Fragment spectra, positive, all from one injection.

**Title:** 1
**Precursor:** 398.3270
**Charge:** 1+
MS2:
    85.0274; 228 <C4H5O2+>
    88.0756; 17 <C4H10NO+>
    102.0570; 17
    111.1161; 16 <C8H15+>
    153.0168; 18
    184.0743; 23 <C9H12O4+•>
    223.0167; 16
    227.1247; 18
    238.2301; 17
    255.1570; 19
    316.1018; 18
    317.0068; 20
    331.2163; 25
    339.2545; 84 <C20H35O4+ (loss of C3H9N)>
    340.2549; 19
    366.0792; 16
    380.2736; 16
    398.3285; 1000 <C23H44NO4+ precursor>
END
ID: Composition C23H44NO4+; not identified further. Estimated probability 0.94. Retention time: 8.1 min.

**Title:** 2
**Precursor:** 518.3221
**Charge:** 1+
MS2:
    86.0956; 75 <C5H12N+>
    104.1073; 189 <C5H14NO+>
    146.9828; 347 <C2H5NaO4P+>
    154.9435; 29
    164.9950; 37
    184.0742; 294
    240.1006; 68
    313.2748; 394 <C19H37O3+>
    313.6721; 28
    314.2500; 37 <C21H32NO+>
    314.2782; 96
    459.2528; 125
    461.2521; 29
    502.3267; 42
    515.3151; 168
    515.8171; 138
    516.8214; 100
    518.3221; 1000 <C24H50NNaO7P+ precursor>
END
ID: Lipid LPC 16:0 (C24H50NO7P, [M+Na]+); chains and positions are not fixed. Estimated probability 0.91. Retention time: 8.1 min.

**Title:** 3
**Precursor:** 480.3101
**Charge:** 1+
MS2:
    135.1189; 43
    142.0247; 64
    184.0736; 75 <C5H15NO4P+>
    308.2912; 89
    309.3068; 42
    339.2906; 1000 <C21H39O3+>
    340.2917; 267
    419.2693; 50
    462.3000; 189 <C23H45NO6P+ (loss of H2O)>
    464.3132; 56
    480.3134; 805 <C23H47NO7P+ precursor>
END
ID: Composition C23H47NO7P+; not identified further. Class: Glycerophospholipids. Estimated probability 1.00. Retention time: 8.4 min.

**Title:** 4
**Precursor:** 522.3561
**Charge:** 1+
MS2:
    125.0011; 47 <C2H6O4P+>
    184.0739; 1000 <C5H15NO4P+>
    185.0768; 71
    339.2908; 69 <C21H39O3+>
    522.3559; 470 <C26H53NO7P+ precursor>
END
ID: Composition C26H53NO7P+; not identified further. Estimated probability 1.00. Retention time: 8.4 min.

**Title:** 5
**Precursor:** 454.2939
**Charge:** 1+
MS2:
    216.0647; 60
    282.2799; 71 <C18H36NO+>
    313.2748; 1000 <C19H37O3+>
    314.2791; 176
    393.2412; 63 <C19H38O6P+ (loss of C2H7NO)>
    436.2841; 308 <C21H43NO6P+ (loss of H2O)>
    437.2912; 54
    454.2941; 981 <C21H45NO7P+ precursor>
END
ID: Level 3: LPE 16:0 | C21H44NO7P | [M+H]+. The spectrum gives chain length, not branching or attachment site. Retention time: 8.2 min.

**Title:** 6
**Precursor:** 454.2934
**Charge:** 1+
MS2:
    282.2809; 120 <C18H36NO+>
    283.2815; 43
    313.2750; 1000 <C19H37O3+>
    314.2765; 161
    393.2405; 136 <C19H38O6P+ (loss of C2H7NO)>
    436.2827; 327 <C21H43NO6P+ (loss of H2O)>
    437.2863; 79
    454.2942; 937 <C21H45NO7P+ precursor>
END
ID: lysophosphatidylethanolamine; LPE 16:0; C21H44NO7P; [M+H]+. The spectrum gives chain length, not branching or attachment site. Retention time: 8.2 min.

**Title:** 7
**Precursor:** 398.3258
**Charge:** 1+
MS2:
    77.0368; 16
    85.0281; 194 <C4H5O2+>
    97.1048; 17
    119.0775; 33
    144.1053; 19
    157.0509; 15 <C7H9O4+>
    184.0780; 18
    194.8858; 16
    210.8979; 17
    219.0893; 18
    219.2199; 28
    269.1760; 18 <C15H25O4+>
    287.1953; 16
    339.2559; 71 <C20H35O4+ (loss of C3H9N)>
    349.6841; 25
    379.3066; 21 <C23H41NO3+•>
    396.7244; 21
    398.3254; 1000 <C23H44NO4+ precursor>
END
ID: Composition C23H44NO4+; not identified further. Class: Fatty Acyls. Estimated probability 0.95. Retention time: 8.2 min.

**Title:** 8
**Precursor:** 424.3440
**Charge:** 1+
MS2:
    85.0289; 233 <C4H5O2+>
    86.0916; 16
    95.0866; 29 <C7H11+>
    97.1000; 30
    113.0622; 15
    139.1083; 17
    142.0230; 17
    144.0986; 27
    184.0448; 16
    184.0780; 25
    245.2290; 16
    257.9562; 23
    263.2362; 19 <C18H31O+>
    297.2100; 16
    309.1390; 18
    351.0755; 16
    365.2770; 21
    424.3447; 1000 <C25H46NO4+ precursor>
END
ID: Composition C25H46NO4+; not identified further. Estimated probability 0.95. Retention time: 8.4 min.

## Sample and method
Species: Mus musculus
Mass spectrometer: maXis
Run details: material: fetal liver; treatment: saline, no Streptococcus
Dataset: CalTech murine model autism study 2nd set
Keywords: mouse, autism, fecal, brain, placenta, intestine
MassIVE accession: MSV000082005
